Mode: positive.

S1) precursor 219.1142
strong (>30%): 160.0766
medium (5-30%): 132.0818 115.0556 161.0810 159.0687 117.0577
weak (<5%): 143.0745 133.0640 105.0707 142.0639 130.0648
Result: N-Acetylserotonin, C12H14N2O2, [M+H]+, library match (level 2). SMILES CC(=O)NCCc1c[nH]c2ccc(O)cc12. Eluted at 120 s.
Annotated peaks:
105.0707 C8H9+
115.0556 C9H7+
132.0818 C9H10N+ (loss of C3H5NO2)
160.0766 C10H10NO+ from *CCc1c[nH]c2ccc(O)cc12

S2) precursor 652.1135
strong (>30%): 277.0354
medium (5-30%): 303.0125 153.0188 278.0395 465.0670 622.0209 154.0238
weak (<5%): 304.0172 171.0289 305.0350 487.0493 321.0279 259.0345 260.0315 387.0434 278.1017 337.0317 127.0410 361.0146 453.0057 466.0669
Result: C27H22O18, [M+NH4]+: Corilagin or an isomer (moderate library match). O=C(OC1OC2COC(=O)c3cc(O)c(O)c(O)c3-c3c(cc(O)c(O)c3O)C(=O)OC(C2O)C1O)c1cc(O)c(O)c(O)c1. Eluted at 166 s.
Annotated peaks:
127.0410 C6H7O3+
153.0188 C7H5O4+
277.0354 C13H9O7+
321.0279 C14H9O9+

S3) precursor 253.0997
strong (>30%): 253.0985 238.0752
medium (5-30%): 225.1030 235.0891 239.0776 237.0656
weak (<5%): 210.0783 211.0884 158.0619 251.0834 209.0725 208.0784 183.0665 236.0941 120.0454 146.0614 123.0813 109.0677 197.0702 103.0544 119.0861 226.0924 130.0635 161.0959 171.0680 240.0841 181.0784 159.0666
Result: Likely formula C15H12N2O2 ([M+H]+, ion C15H13N2O2+). Likely class: Anthracenes. Eluted at 184 s.
Annotated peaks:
120.0454 C7H6NO+
146.0614 C9H8NO+
158.0619 C10H8NO+ (loss of C5H5NO)
208.0784 C14H10NO+ (loss of CH3NO)
209.0725 C13H9N2O+ (loss of C2H4O)
211.0884 C13H11N2O+ (loss of C2H2O)
225.1030 C14H13N2O+ (loss of CO)
235.0891 C15H11N2O+ (loss of H2O)
238.0752 C14H10N2O2+•
253.0985 C15H13N2O2+ (precursor)
Possible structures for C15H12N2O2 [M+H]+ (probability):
1-amino-4-(methylamino)anthracene-9,10-dione, CNc1ccc(N)c2c1C(=O)c1ccccc1C2=O: 0.34
1,3-diamino-2-methylanthracene-9,10-dione, Cc1c(N)cc2c(c1N)C(=O)c1ccccc1C2=O: 0.03
1-amino-2-(methylamino)anthracene-9,10-dione, CNc1ccc2c(c1N)C(=O)c1ccccc1C2=O: 0.03
other: 0.60

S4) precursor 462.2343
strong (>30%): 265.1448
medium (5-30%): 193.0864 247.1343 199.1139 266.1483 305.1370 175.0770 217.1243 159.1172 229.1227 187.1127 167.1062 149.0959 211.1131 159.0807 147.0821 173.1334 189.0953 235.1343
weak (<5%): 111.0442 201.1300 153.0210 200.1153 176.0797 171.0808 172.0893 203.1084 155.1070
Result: Likely formula C21H32O10 ([M+NH4]+, ion C21H36NO10+). Eluted at 186 s.
Annotated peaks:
111.0442 C6H7O2+
147.0821 C10H11O+
159.1172 C12H15+
173.1334 C13H17+
175.0770 C11H11O2+
187.1127 C13H15O+
193.0864 C11H13O3+
199.1139 C14H15O+
201.1300 C14H17O+
211.1131 C15H15O+
217.1243 C14H17O2+
235.1343 C14H19O3+
247.1343 C15H19O3+
265.1448 C15H21O4+
Possible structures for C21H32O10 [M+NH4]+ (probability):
dihydrophaseic acid 4-O-glucoside, CC(C=CC1(O)C2(C)COC1(C)CC(OC1OC(CO)C(O)C(O)C1O)C2)=CC(=O)O: 0.13
CC1C2(OC3OC(CO)C(O)C(O)C3O)CC34CC(=O)OC3(CC(O)C4C)C1(C)CO2: 0.05
other: 0.82

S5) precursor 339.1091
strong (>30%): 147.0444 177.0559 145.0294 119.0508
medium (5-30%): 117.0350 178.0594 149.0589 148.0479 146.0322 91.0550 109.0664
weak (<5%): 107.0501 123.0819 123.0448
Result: Composition C16H19O8+; not identified further. Eluted at 190 s.
Annotated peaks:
91.0550 C7H7+
107.0501 C7H7O+
109.0664 C7H9O+
117.0350 C8H5O+
119.0508 C8H7O+
123.0448 C7H7O2+
145.0294 C9H5O2+
147.0444 C9H7O2+
177.0559 C10H9O3+

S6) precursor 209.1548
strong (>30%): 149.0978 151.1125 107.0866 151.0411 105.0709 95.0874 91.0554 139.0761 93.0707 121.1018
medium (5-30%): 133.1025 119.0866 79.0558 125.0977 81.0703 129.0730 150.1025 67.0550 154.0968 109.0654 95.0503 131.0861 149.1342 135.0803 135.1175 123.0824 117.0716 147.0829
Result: Composition C13H21O2+; not identified further. Eluted at 206 s.
Annotated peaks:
67.0550 C5H7+
79.0558 C6H7+
81.0703 C6H9+
91.0554 C7H7+
93.0707 C7H9+
95.0503 C6H7O+
105.0709 C8H9+
107.0866 C8H11+
109.0654 C7H9O+
119.0866 C9H11+ (loss of C4H10O2)
121.1018 C9H13+ (loss of C4H8O2)
125.0977 C8H13O+ (loss of C5H8O)
131.0861 C10H11+ (loss of C3H10O2)
133.1025 C10H13+ (loss of C3H8O2)
135.1175 C10H15+ (loss of C3H6O2)
139.0761 C8H11O2+ (loss of C5H10)
149.0978 C10H13O+ (loss of C3H8O)
149.1342 C11H17+ (loss of C2H4O2)
151.1125 C10H15O+ (loss of C3H6O)

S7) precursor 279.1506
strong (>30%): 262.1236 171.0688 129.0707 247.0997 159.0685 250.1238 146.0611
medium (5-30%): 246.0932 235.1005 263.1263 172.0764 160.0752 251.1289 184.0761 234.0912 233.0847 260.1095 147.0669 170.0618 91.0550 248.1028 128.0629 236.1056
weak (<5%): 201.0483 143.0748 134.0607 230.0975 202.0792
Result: Likely formula C18H18N2O ([M+H]+, ion C18H19N2O+). Eluted at 212 s.
Annotated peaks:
91.0550 C7H7+
129.0707 C10H9+
134.0607 C8H8NO+
146.0611 C9H8NO+
159.0685 C10H9NO+•
170.0618 C11H8NO+
171.0688 C11H9NO+•
172.0764 C11H10NO+
184.0761 C12H10NO+ (loss of C6H9N)
235.1005 C16H13NO+•
247.0997 C17H13NO+•
250.1238 C17H16NO+ (loss of CH3N)
262.1236 C18H16NO+ (loss of NH3)

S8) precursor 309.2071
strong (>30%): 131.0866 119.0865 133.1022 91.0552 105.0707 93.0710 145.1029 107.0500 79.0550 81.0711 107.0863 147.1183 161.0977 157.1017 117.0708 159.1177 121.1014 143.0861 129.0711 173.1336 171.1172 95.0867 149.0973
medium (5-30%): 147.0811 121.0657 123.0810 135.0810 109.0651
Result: Composition C18H29O4+; not identified further. Eluted at 215 s.
Annotated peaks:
79.0550 C6H7+
81.0711 C6H9+
91.0552 C7H7+
93.0710 C7H9+
95.0867 C7H11+
105.0707 C8H9+
107.0500 C7H7O+
107.0863 C8H11+
109.0651 C7H9O+
117.0708 C9H9+
119.0865 C9H11+
121.0657 C8H9O+
121.1014 C9H13+
129.0711 C10H9+
131.0866 C10H11+
133.1022 C10H13+
135.0810 C9H11O+
143.0861 C11H11+
145.1029 C11H13+
147.0811 C10H11O+
147.1183 C11H15+
149.0973 C10H13O+
157.1017 C12H13+
159.1177 C12H15+
161.0977 C11H13O+
173.1336 C13H17+

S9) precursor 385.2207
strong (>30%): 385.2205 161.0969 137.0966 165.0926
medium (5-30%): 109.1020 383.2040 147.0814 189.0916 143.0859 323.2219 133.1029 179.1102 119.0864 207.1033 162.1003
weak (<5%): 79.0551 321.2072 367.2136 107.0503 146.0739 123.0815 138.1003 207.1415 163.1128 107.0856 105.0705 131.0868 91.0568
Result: Likely formula C18H34O7 ([M+Na]+, ion C18H34NaO7+). Another ion of the same compound would help confirm this. Eluted at 216 s.
Annotated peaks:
79.0551 C6H7+
105.0705 C8H9+
107.0503 C7H7O+
107.0856 C8H11+
109.1020 C8H13+
119.0864 C9H11+
133.1029 C10H13+
137.0966 C9H13O+
143.0859 C11H11+
147.0814 C10H11O+
161.0969 C11H13O+
163.1128 C11H15O+
165.0926 C10H13O2+
189.0916 C12H13O2+
207.1033 C12H15O3+
321.2072 C17H30NaO4+ (loss of CH2O2 + H2O)
323.2219 C17H32NaO4+ (loss of CH2O3)
367.2136 C18H32NaO6+ (loss of H2O)
385.2205 C18H34NaO7+ (precursor)

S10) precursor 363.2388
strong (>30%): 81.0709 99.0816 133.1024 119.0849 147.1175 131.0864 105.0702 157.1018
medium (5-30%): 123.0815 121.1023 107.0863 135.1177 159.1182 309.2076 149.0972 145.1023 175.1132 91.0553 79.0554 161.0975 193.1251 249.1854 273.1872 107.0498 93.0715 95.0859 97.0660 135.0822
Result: Likely formula C18H34O7 ([M+H]+, ion C18H35O7+). Eluted at 216 s.
Annotated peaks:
79.0554 C6H7+
81.0709 C6H9+
91.0553 C7H7+
93.0715 C7H9+
95.0859 C7H11+
97.0660 C6H9O+
99.0816 C6H11O+
105.0702 C8H9+
107.0498 C7H7O+
107.0863 C8H11+
121.1023 C9H13+
131.0864 C10H11+
133.1024 C10H13+
135.0822 C9H11O+
135.1177 C10H15+
145.1023 C11H13+
147.1175 C11H15+
149.0972 C10H13O+
157.1018 C12H13+
159.1182 C12H15+
161.0975 C11H13O+
175.1132 C12H15O+
193.1251 C12H17O2+
249.1854 C16H25O2+
273.1872 C18H25O2+ (loss of H10O5)
309.2076 C18H29O4+ (loss of 3 H2O)

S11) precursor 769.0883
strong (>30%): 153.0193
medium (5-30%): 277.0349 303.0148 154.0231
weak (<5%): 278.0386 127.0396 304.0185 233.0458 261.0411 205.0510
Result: Composition C34H25O21+; not identified further. Eluted at 219 s.
Annotated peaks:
153.0193 C7H5O4+
277.0349 C13H9O7+

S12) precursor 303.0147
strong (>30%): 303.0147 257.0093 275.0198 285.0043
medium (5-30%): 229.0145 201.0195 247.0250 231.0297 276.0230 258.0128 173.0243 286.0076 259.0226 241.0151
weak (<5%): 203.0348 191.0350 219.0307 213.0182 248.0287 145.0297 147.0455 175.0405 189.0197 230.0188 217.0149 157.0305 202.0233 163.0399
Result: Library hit: Ellagic acid; C14H6O8; [M+H]+; O=c1oc2c(O)c(O)cc3c(=O)oc4c(O)c(O)cc1c4c23. Stereochemistry is not determined. Eluted at 225 s.
Annotated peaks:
203.0348 C11H7O4+ (loss of C3O4)
219.0307 C11H7O5+ (loss of C3O3)
231.0297 C12H7O5+ (loss of C2O3)
247.0250 C12H7O6+ (loss of C2O2)
275.0198 C13H7O7+ (loss of CO)
303.0147 C14H7O8+ (precursor)

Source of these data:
Source given for the study: food metagenome
MS platform: maXis
Preparation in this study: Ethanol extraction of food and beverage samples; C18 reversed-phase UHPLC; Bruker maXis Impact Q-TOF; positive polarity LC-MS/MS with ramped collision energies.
Material: food and beverage
Extract: ethanol
Method: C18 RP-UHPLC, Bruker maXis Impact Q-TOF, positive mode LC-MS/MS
Dataset: Global Foodomics dataset 3500
Tags: food
